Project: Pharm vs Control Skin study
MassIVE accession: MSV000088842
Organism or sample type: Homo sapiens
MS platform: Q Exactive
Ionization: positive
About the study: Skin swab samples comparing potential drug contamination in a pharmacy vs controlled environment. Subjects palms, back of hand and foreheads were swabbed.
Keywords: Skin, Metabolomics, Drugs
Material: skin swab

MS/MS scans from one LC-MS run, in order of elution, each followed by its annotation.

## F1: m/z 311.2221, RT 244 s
(55.0548, 18) <C4H7+>
(67.0547, 23) <C5H7+>
(71.0496, 23) <C4H7O+>
(71.0859, 23) <C5H11+>
(79.0543, 18) <C6H7+>
(81.0702, 39) <C6H9+>
(83.0858, 24) <C6H11+>
(85.0650, 28) <C5H9O+>
(93.0700, 30) <C7H9+>
(95.0492, 31) <C6H7O+>
(95.0857, 32) <C7H11+>
(97.1013, 22) <C7H13+>
(99.0807, 27) <C6H11O+>
(105.0701, 29) <C8H9+>
(107.0858, 60) <C8H11+>
(109.1014, 28) <C8H13+>
(119.0858, 30) <C9H11+ (C9H20O4 lost)>
(121.1014, 23) <C9H13+ (C9H18O4 lost)>
(123.0806, 44) <C8H11O+ (C10H20O3 lost)>
(125.0964, 59) <C8H13O+ (C10H18O3 lost)>
(127.1121, 35) <C8H15O+ (C10H16O3 lost)>
(133.1013, 21) <C10H13+ (C8H18O4 lost)>
(135.1168, 20) <C10H15+ (C8H16O4 lost)>
(137.0965, 19) <C9H13O+ (C9H18O3 lost)>
(147.1172, 22) <C11H15+ (C7H16O4 lost)>
(149.0963, 29) <C10H13O+ (C8H18O3 lost)>
(151.1122, 20) <C10H15O+ (C8H16O3 lost)>
(155.1068, 29) <C9H15O2+ (C9H16O2 lost)>
(163.1121, 38) <C11H15O+ (C7H16O3 lost)>
(165.1275, 31) <C11H17O+ (C7H14O3 lost)>
(175.1485, 35) <C13H19+ (C5H12O4 lost)>
(189.1278, 22)
(193.1590, 40) <C13H21O+ (C5H10O3 lost)>
(211.1695, 32) <C13H23O2+ (C5H8O2 lost)>
(275.2006, 55) <C18H27O2+ (2 H2O lost)>
(293.2113, 100) <C18H29O3+ (H2O lost)>
Which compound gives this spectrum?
Ion formula C18H31O4+; adduct and structure open. Class: Fatty Acyls.

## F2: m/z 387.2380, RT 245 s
(55.0185, 3)
(55.0548, 28) <C4H7+>
(57.0340, 5) <C3H5O+>
(67.0547, 12) <C5H7+>
(69.0340, 4)
(69.0703, 7) <C5H9+>
(79.0546, 10) <C6H7+>
(80.0581, 3)
(81.0702, 12) <C6H9+>
(83.0858, 17) <C6H11+>
(93.0702, 6) <C7H9+>
(95.0494, 3)
(95.0859, 3)
(97.0652, 3)
(97.1013, 69) <C7H13+>
(99.0444, 3)
(107.0859, 16) <C8H11+>
(109.0646, 3)
(109.1013, 5) <C8H13+>
(111.0809, 4) <C7H11O+>
(123.0803, 5) <C8H11O+>
(125.0963, 100) <C8H13O+>
(135.0806, 7) <C9H11O+>
(137.0600, 9) <C8H9O2+>
(143.1070, 11) <C8H15O2+>
(153.0915, 20) <C9H13O2+>
(167.0708, 6) <C9H11O3+>
(171.1017, 31) <C9H15O3+>
(181.0503, 3)
(189.1123, 76) <C9H17O4+ (C11H18O3 lost)>
(197.1031, 3)
(227.1290, 6) <C12H19O4+ (C8H16O3 lost)>
(277.1811, 4)
(295.1922, 4)
(369.2265, 6)
(387.2385, 17) <C20H35O7+ (precursor)>
Which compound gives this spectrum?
Ion formula C20H35O7+; adduct and structure open.

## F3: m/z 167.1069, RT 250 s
(55.0183, 9) <C3H3O+ (C7H12O lost)>
(65.0773, 6)
(71.0491, 8) <C4H7O+ (C6H8O lost)>
(78.0471, 8)
(79.0546, 30) <C6H7+ (C4H8O2 lost)>
(81.0700, 24) <C6H9+ (C4H6O2 lost)>
(84.9599, 90)
(85.0650, 29) <C5H9O+ (C5H6O lost)>
(91.0543, 11) <C7H7+ (C3H8O2 lost)>
(93.0702, 31) <C7H9+ (C3H6O2 lost)>
(95.0492, 14) <C6H7O+ (C4H8O lost)>
(95.0858, 18) <C7H11+ (C3H4O2 lost)>
(97.0287, 6) <C5H5O2+ (C5H10 lost)>
(97.0651, 13) <C6H9O+ (C4H6O lost)>
(97.1011, 7) <C7H13+ (C3H2O2 lost)>
(102.9705, 15)
(105.0700, 11) <C8H9+ (C2H6O2 lost)>
(107.0493, 10) <C7H7O+ (C3H8O lost)>
(107.0857, 100) <C8H11+ (C2H4O2 lost)>
(109.0650, 74) <C7H9O+ (C3H6O lost)>
(111.0447, 8) <C6H7O2+ (C4H8 lost)>
(111.0811, 7) <C7H11O+ (C3H4O lost)>
(121.0653, 8) <C8H9O+ (C2H6O lost)>
(121.1012, 43) <C9H13+ (CH2O2 lost)>
(123.0451, 9) <C7H7O2+ (C3H8 lost)>
(123.0805, 11) <C8H11O+ (C2H4O lost)>
(125.0596, 11) <C7H9O2+ (C3H6 lost)>
(125.0963, 23) <C8H13O+ (C2H2O lost)>
(131.0855, 19) <C10H11+ (2 H2O lost)>
(139.0753, 7) <C8H11O2+ (C2H4 lost)>
(143.9975, 9)
(149.0602, 14)
(149.0965, 23) <C10H13O+ (H2O lost)>
(149.1329, 10)
(167.1073, 49) <C10H15O2+ (precursor)>
Identity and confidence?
Ion formula C10H15O2+; adduct and structure open.

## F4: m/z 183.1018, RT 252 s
(55.0549, 11) <C4H7+ (C6H8O3 lost)>
(67.0548, 21) <C5H7+ (C5H8O3 lost)>
(69.0341, 14) <C4H5O+ (C6H10O2 lost)>
(71.0497, 18) <C4H7O+ (C6H8O2 lost)>
(81.0701, 33) <C6H9+ (C4H6O3 lost)>
(83.0495, 11) <C5H7O+ (C5H8O2 lost)>
(85.0288, 8) <C4H5O2+ (C6H10O lost)>
(85.0654, 10) <C5H9O+ (C5H6O2 lost)>
(91.0544, 9) <C7H7+ (C3H8O3 lost)>
(93.0701, 43) <C7H9+ (C3H6O3 lost)>
(95.0493, 59) <C6H7O+ (C4H8O2 lost)>
(95.0857, 85) <C7H11+ (C3H4O3 lost)>
(97.0650, 47) <C6H9O+ (C4H6O2 lost)>
(99.0442, 43) <C5H7O2+ (C5H8O lost)>
(99.0809, 6) <C6H11O+ (C4H4O2 lost)>
(101.0603, 7) <C5H9O2+ (C5H6O lost)>
(105.0704, 10) <C8H9+ (C2H6O3 lost)>
(109.0652, 18) <C7H9O+ (C3H6O2 lost)>
(109.1013, 40) <C8H13+ (C2H2O3 lost)>
(113.0605, 9) <C6H9O2+ (C4H6O lost)>
(113.9645, 12)
(119.0857, 36) <C9H11+ (CH2O2 + H2O lost)>
(121.1014, 6) <C9H13+ (CH2O3 lost)>
(123.0442, 61) <C7H7O2+ (C3H8O lost)>
(123.0805, 100) <C8H11O+ (C2H4O2 lost)>
(123.1175, 12)
(125.0599, 94) <C7H9O2+ (C3H6O lost)>
(125.0968, 7) <C8H13O+ (C2H2O2 lost)>
(137.0963, 83) <C9H13O+ (CH2O2 lost)>
(140.0476, 17) <C7H8O3+•>
(141.0917, 7) <C8H13O2+ (C2H2O lost)>
(147.0805, 26) <C10H11O+ (2 H2O lost)>
(155.0705, 19) <C8H11O3+ (C2H4 lost)>
(155.1061, 20) <C9H15O2+ (CO lost)>
(165.0913, 94) <C10H13O2+ (H2O lost)>
(183.1023, 40) <C10H15O3+ (precursor)>
Identity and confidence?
Ion formula C10H15O3+; adduct and structure open.

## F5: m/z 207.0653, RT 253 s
(91.0544, 12) <C7H7+ (C4H4O4 lost)>
(93.0702, 4) <C7H9+ (C4H2O4 lost)>
(95.0492, 2) <C6H7O+ (C5H4O3 lost)>
(95.0856, 2)
(105.0701, 3) <C8H9+ (C3H2O4 lost)>
(107.0856, 4) <C8H11+ (C3O4 lost)>
(109.0649, 4) <C7H9O+ (C4H2O3 lost)>
(119.0492, 26) <C8H7O+ (C3H4O3 lost)>
(119.0857, 3) <C9H11+ (C2O4 lost)>
(121.0650, 6) <C8H9O+ (C3H2O3 lost)>
(121.1014, 2)
(123.0441, 5) <C7H7O2+ (C4H4O2 lost)>
(123.0806, 4) <C8H11O+ (C3O3 lost)>
(133.0652, 4) <C9H9O+ (C2H2O3 lost)>
(133.1015, 3)
(136.0519, 6) <C8H8O2+•>
(137.0599, 3) <C8H9O2+ (C3H2O2 lost)>
(146.0365, 2)
(147.0442, 29) <C9H7O2+ (C2H4O2 lost)>
(147.1171, 5)
(149.0239, 4) <C8H5O3+ (C3H6O lost)>
(149.0600, 6) <C9H9O2+ (C2H2O2 lost)>
(149.0964, 10)
(151.0755, 19) <C9H11O2+ (C2O2 lost)>
(161.0591, 2) <C10H9O2+ (CH2O2 lost)>
(161.0961, 2)
(163.0392, 2) <C9H7O3+ (C2H4O lost)>
(164.0470, 25) <C9H8O3+•>
(165.1274, 3)
(174.0312, 6) <C10H6O3+•>
(177.0548, 4) <C10H9O3+ (CH2O lost)>
(179.0704, 32) <C10H11O3+ (CO lost)>
(189.0548, 2) <C11H9O3+ (H2O lost)>
(189.1277, 3)
(192.0418, 11) <C10H8O4+•>
(207.0654, 100) <C11H11O4+ (precursor)>
What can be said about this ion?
Ion formula C11H11O4+; adduct and structure open.

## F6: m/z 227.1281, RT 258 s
(55.0550, 17) <C4H7+ (C8H12O4 lost)>
(67.0549, 19) <C5H7+ (C7H12O4 lost)>
(69.0342, 9) <C4H5O+ (C8H14O3 lost)>
(69.0704, 10) <C5H9+ (C7H10O4 lost)>
(71.0497, 14) <C4H7O+ (C8H12O3 lost)>
(79.0548, 10) <C6H7+ (C6H12O4 lost)>
(81.0705, 18) <C6H9+ (C6H10O4 lost)>
(83.0497, 14) <C5H7O+ (C7H12O3 lost)>
(83.0861, 12) <C6H11+ (C6H8O4 lost)>
(85.0648, 10) <C5H9O+ (C7H10O3 lost)>
(93.0703, 18) <C7H9+ (C5H10O4 lost)>
(95.0860, 17) <C7H11+ (C5H8O4 lost)>
(97.1013, 34) <C7H13+ (C5H6O4 lost)>
(99.0444, 19) <C5H7O2+ (C7H12O2 lost)>
(99.0808, 16) <C6H11O+ (C6H8O3 lost)>
(107.0857, 29) <C8H11+ (C4H8O4 lost)>
(109.0655, 12) <C7H9O+ (C5H10O3 lost)>
(109.1015, 42) <C8H13+ (C4H6O4 lost)>
(111.0809, 14) <C7H11O+ (C5H8O3 lost)>
(121.1017, 15) <C9H13+ (C3H6O4 lost)>
(123.0805, 34) <C8H11O+ (C4H8O3 lost)>
(125.0963, 53) <C8H13O+ (C4H6O3 lost)>
(127.0762, 11) <C7H11O2+ (C5H8O2 lost)>
(127.1118, 12) <C8H15O+ (C4H4O3 lost)>
(135.0806, 21) <C9H11O+ (C3H8O3 lost)>
(135.1174, 10) <C10H15+ (C2H4O4 lost)>
(145.1017, 8) <C11H13+ (CH6O4 lost)>
(149.1333, 9) <C11H17+ (CH2O4 lost)>
(151.1123, 32) <C10H15O+ (C2H4O3 lost)>
(153.0917, 10) <C9H13O2+ (C3H6O2 lost)>
(171.1023, 13) <C9H15O3+ (C3H4O lost)>
(173.1333, 8)
(189.1129, 20) <C9H17O4+ (C3H2 lost)>
(191.1435, 12)
(209.1538, 29)
(227.1281, 100) <C12H19O4+ (precursor)>
Which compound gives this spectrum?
Ion formula C12H19O4+; adduct and structure open.

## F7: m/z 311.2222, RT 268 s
(55.0548, 14) <C4H7+>
(67.0547, 26) <C5H7+>
(71.0496, 29) <C4H7O+>
(71.0860, 29) <C5H11+>
(81.0702, 28) <C6H9+>
(83.0858, 15) <C6H11+>
(93.0701, 24) <C7H9+>
(95.0492, 12) <C6H7O+>
(95.0858, 44) <C7H11+>
(97.1013, 12) <C7H13+>
(99.0442, 23) <C5H7O2+>
(99.0806, 23) <C6H11O+>
(107.0859, 20) <C8H11+>
(109.1013, 49) <C8H13+>
(111.0807, 13) <C7H11O+>
(119.0859, 21) <C9H11+ (C9H20O4 lost)>
(121.1013, 15) <C9H13+ (C9H18O4 lost)>
(123.0808, 12) <C8H11O+ (C10H20O3 lost)>
(125.0964, 18) <C8H13O+ (C10H18O3 lost)>
(127.1119, 73) <C8H15O+ (C10H16O3 lost)>
(133.1014, 14) <C10H13+ (C8H18O4 lost)>
(137.0963, 20) <C9H13O+ (C9H18O3 lost)>
(139.1121, 28) <C9H15O+ (C9H16O3 lost)>
(149.0965, 13) <C10H13O+ (C8H18O3 lost)>
(151.1119, 27) <C10H15O+ (C8H16O3 lost)>
(155.1070, 100) <C9H15O2+ (C9H16O2 lost)>
(161.0964, 11) <C11H13O+ (C7H18O3 lost)>
(163.1117, 14) <C11H15O+ (C7H16O3 lost)>
(165.1275, 27) <C11H17O+ (C7H14O3 lost)>
(177.1277, 15) <C12H17O+ (C6H14O3 lost)>
(209.1179, 15) <C12H17O3+ (C6H14O lost)>
(237.1130, 13)
(251.2014, 16) <C16H27O2+ (C2H4O2 lost)>
(275.2010, 33) <C18H27O2+ (2 H2O lost)>
(293.2112, 74) <C18H29O3+ (H2O lost)>
(311.2230, 13) <C18H31O4+ (precursor)>
What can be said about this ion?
Ion formula C18H31O4+; adduct and structure open.

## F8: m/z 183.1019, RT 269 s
(57.0341, 16) <C3H5O+ (C7H10O2 lost)>
(67.0547, 26) <C5H7+ (C5H8O3 lost)>
(69.0702, 8) <C5H9+ (C5H6O3 lost)>
(71.0495, 23) <C4H7O+ (C6H8O2 lost)>
(79.0547, 11) <C6H7+ (C4H8O3 lost)>
(81.0702, 41) <C6H9+ (C4H6O3 lost)>
(83.0490, 8) <C5H7O+ (C5H8O2 lost)>
(85.0285, 12) <C4H5O2+ (C6H10O lost)>
(85.0650, 17) <C5H9O+ (C5H6O2 lost)>
(93.0702, 38) <C7H9+ (C3H6O3 lost)>
(95.0493, 86) <C6H7O+ (C4H8O2 lost)>
(95.0856, 77) <C7H11+ (C3H4O3 lost)>
(97.0650, 42) <C6H9O+ (C4H6O2 lost)>
(99.0442, 30) <C5H7O2+ (C5H8O lost)>
(99.0802, 8) <C6H11O+ (C4H4O2 lost)>
(109.0650, 17) <C7H9O+ (C3H6O2 lost)>
(109.1015, 32) <C8H13+ (C2H2O3 lost)>
(113.9641, 30)
(119.0859, 35) <C9H11+ (CH2O2 + H2O lost)>
(121.1012, 10) <C9H13+ (CH2O3 lost)>
(123.0442, 87) <C7H7O2+ (C3H8O lost)>
(123.0806, 100) <C8H11O+ (C2H4O2 lost)>
(123.1170, 9)
(125.0598, 82) <C7H9O2+ (C3H6O lost)>
(131.9743, 11)
(133.0289, 11)
(137.0963, 62) <C9H13O+ (CH2O2 lost)>
(137.1324, 8)
(140.0471, 25) <C7H8O3+•>
(147.0802, 26) <C10H11O+ (2 H2O lost)>
(147.1173, 12)
(155.0708, 35) <C8H11O3+ (C2H4 lost)>
(155.1071, 14) <C9H15O2+ (CO lost)>
(165.0914, 75) <C10H13O2+ (H2O lost)>
(165.1279, 8)
(183.1018, 35) <C10H15O3+ (precursor)>
Annotation?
Ion formula C10H15O3+; adduct and structure open.

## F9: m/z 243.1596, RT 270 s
(55.0548, 5) <C4H7+ (C9H16O4 lost)>
(59.0497, 30) <C3H7O+ (C10H16O3 lost)>
(67.0546, 32) <C5H7+ (C8H16O4 lost)>
(69.0701, 7) <C5H9+ (C8H14O4 lost)>
(71.0495, 15) <C4H7O+ (C9H16O3 lost)>
(71.0860, 21) <C5H11+ (C8H12O4 lost)>
(79.0547, 8) <C6H7+ (C7H16O4 lost)>
(81.0701, 45) <C6H9+ (C7H14O4 lost)>
(83.0858, 8) <C6H11+ (C7H12O4 lost)>
(85.0286, 15) <C4H5O2+ (C9H18O2 lost)>
(85.0650, 8) <C5H9O+ (C8H14O3 lost)>
(93.0703, 10) <C7H9+ (C6H14O4 lost)>
(95.0857, 16) <C7H11+ (C6H12O4 lost)>
(99.0806, 18) <C6H11O+ (C7H12O3 lost)>
(101.0602, 6) <C5H9O2+ (C8H14O2 lost)>
(105.0701, 8) <C8H9+ (C5H14O4 lost)>
(107.0856, 15) <C8H11+ (C5H12O4 lost)>
(109.0650, 37) <C7H9O+ (C6H14O3 lost)>
(109.1013, 45) <C8H13+ (C5H10O4 lost)>
(119.0855, 14) <C9H11+ (C4H12O4 lost)>
(123.0806, 9) <C8H11O+ (C5H12O3 lost)>
(123.1173, 15) <C9H15+ (C4H8O4 lost)>
(125.0955, 9) <C8H13O+ (C5H10O3 lost)>
(127.0755, 100) <C7H11O2+ (C6H12O2 lost)>
(133.1010, 40) <C10H13+ (C3H10O4 lost)>
(137.0600, 43)
(137.0955, 8) <C9H13O+ (C4H10O3 lost)>
(151.1117, 20) <C10H15O+ (C3H8O3 lost)>
(155.0709, 15) <C8H11O3+ (C5H12O lost)>
(155.1064, 7) <C9H15O2+ (C4H8O2 lost)>
(173.0815, 15) <C8H13O4+ (C5H10 lost)>
(179.1072, 13) <C11H15O2+ (C2H8O2 lost)>
(197.1541, 8) <C12H21O2+ (CH2O2 lost)>
(207.1375, 7) <C13H19O2+ (2 H2O lost)>
Identity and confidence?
Likely formula C13H22O4 ([M+H]+, ion C13H23O4+).

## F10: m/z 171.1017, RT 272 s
(53.0392, 4)
(55.0184, 11) <C3H3O+ (C6H12O2 lost)>
(55.0548, 100) <C4H7+ (C5H8O3 lost)>
(57.0343, 4)
(59.0495, 3)
(67.0547, 13) <C5H7+ (C4H8O3 lost)>
(69.0339, 8) <C4H5O+ (C5H10O2 lost)>
(69.0703, 22) <C5H9+ (C4H6O3 lost)>
(79.0546, 20) <C6H7+ (C3H8O3 lost)>
(81.0702, 24) <C6H9+ (C3H6O3 lost)>
(83.0494, 10) <C5H7O+ (C4H8O2 lost)>
(83.0858, 58) <C6H11+ (C3H4O3 lost)>
(84.9756, 3)
(89.0713, 6)
(93.0700, 15) <C7H9+ (C2H6O3 lost)>
(97.0650, 6) <C6H9O+ (C3H6O2 lost)>
(97.1013, 92) <C7H13+ (C2H2O3 lost)>
(100.1123, 53)
(107.0855, 33) <C8H11+ (CH2O2 + H2O lost)>
(109.0648, 5) <C7H9O+ (C2H6O2 lost)>
(111.0806, 22) <C7H11O+ (C2H4O2 lost)>
(125.0963, 31) <C8H13O+ (CH2O2 lost)>
(135.0805, 9) <C9H11O+ (2 H2O lost)>
(142.1464, 16)
(153.0910, 8) <C9H13O2+ (H2O lost)>
Best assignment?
Ion formula C9H15O3+; adduct and structure open.

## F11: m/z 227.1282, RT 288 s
(55.0548, 11) <C4H7+ (C8H12O4 lost)>
(67.0546, 21) <C5H7+ (C7H12O4 lost)>
(69.0338, 12) <C4H5O+ (C8H14O3 lost)>
(69.0703, 15) <C5H9+ (C7H10O4 lost)>
(71.0495, 15) <C4H7O+ (C8H12O3 lost)>
(79.0546, 15) <C6H7+ (C6H12O4 lost)>
(81.0702, 20) <C6H9+ (C6H10O4 lost)>
(83.0857, 21) <C6H11+ (C6H8O4 lost)>
(93.0700, 22) <C7H9+ (C5H10O4 lost)>
(95.0856, 20) <C7H11+ (C5H8O4 lost)>
(97.0650, 15) <C6H9O+ (C6H10O3 lost)>
(97.1012, 36) <C7H13+ (C5H6O4 lost)>
(99.0441, 19) <C5H7O2+ (C7H12O2 lost)>
(99.0807, 18) <C6H11O+ (C6H8O3 lost)>
(107.0856, 36) <C8H11+ (C4H8O4 lost)>
(109.1014, 99) <C8H13+ (C4H6O4 lost)>
(111.0808, 12) <C7H11O+ (C5H8O3 lost)>
(121.1013, 32) <C9H13+ (C3H6O4 lost)>
(123.0807, 45) <C8H11O+ (C4H8O3 lost)>
(123.1167, 12) <C9H15+ (C3H4O4 lost)>
(125.0964, 67) <C8H13O+ (C4H6O3 lost)>
(127.0752, 11) <C7H11O2+ (C5H8O2 lost)>
(127.1120, 33) <C8H15O+ (C4H4O3 lost)>
(133.1012, 17) <C10H13+ (C2H6O4 lost)>
(135.0803, 20) <C9H11O+ (C3H8O3 lost)>
(135.1169, 12) <C10H15+ (C2H4O4 lost)>
(149.1328, 24) <C11H17+ (CH2O4 lost)>
(151.1123, 43) <C10H15O+ (C2H4O3 lost)>
(151.1481, 17)
(163.1124, 16) <C11H15O+ (CH2O2 + H2O lost)>
(173.1328, 18)
(189.1128, 21) <C9H17O4+ (C3H2 lost)>
(191.1425, 9)
(191.1789, 14)
(209.1540, 30)
(227.1283, 100) <C12H19O4+ (precursor)>
Annotation?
Ion formula C12H19O4+; adduct and structure open.

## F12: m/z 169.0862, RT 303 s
(57.0706, 4) <C4H9+ (C5H4O3 lost)>
(61.9195, 4)
(67.0547, 6) <C5H7+ (C4H6O3 lost)>
(69.0340, 9) <C4H5O+ (C5H8O2 lost)>
(71.0498, 5) <C4H7O+ (C5H6O2 lost)>
(72.8853, 4)
(79.0545, 7) <C6H7+ (C3H6O3 lost)>
(81.0701, 48) <C6H9+ (C3H4O3 lost)>
(85.0650, 6) <C5H9O+ (C4H4O2 lost)>
(93.0702, 8) <C7H9+ (C2H4O3 lost)>
(93.9622, 5)
(95.0856, 32) <C7H11+ (C2H2O3 lost)>
(105.0697, 7) <C8H9+ (CH2O2 + H2O lost)>
(107.0853, 7) <C8H11+ (CH2O3 lost)>
(109.0214, 4)
(109.0287, 15) <C6H5O2+ (C3H8O lost)>
(109.0650, 100) <C7H9O+ (C2H4O2 lost)>
(109.1013, 13)
(111.0443, 33) <C6H7O2+ (C3H6O lost)>
(111.0810, 12) <C7H11O+ (C2H2O2 lost)>
(123.0804, 67) <C8H11O+ (CH2O2 lost)>
(123.1168, 7)
(125.0964, 11) <C8H13O+ (CO2 lost)>
(127.0753, 17) <C7H11O2+ (C2H2O lost)>
(133.1018, 9)
(141.0547, 39) <C7H9O3+ (C2H4 lost)>
(141.0911, 9) <C8H13O2+ (CO lost)>
(141.9745, 5)
(146.0303, 6)
(151.0760, 8) <C9H11O2+ (H2O lost)>
(151.1122, 8)
(169.0861, 20) <C9H13O3+ (precursor)>
Identity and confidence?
Likely formula C9H12O3 ([M+H]+, ion C9H13O3+).
Ranked candidates for C9H12O3 [M+H]+: 0.24 3-methyl-2-(3-oxobutyl)-2H-furan-5-one, CC(=O)CCC1OC(=O)C=C1C | 0.08 CC(=O)CCC1=C(C)COC1=O (in silico) | 0.05 3,5-dimethyl-5-(2-oxopropyl)furan-2-one, CC(=O)CC1(C)C=C(C)C(=O)O1 | 0.03 2-(3-oxobutyl)cyclopentane-1,3-dione, CC(=O)CCC1C(=O)CCC1=O | 0.60 other
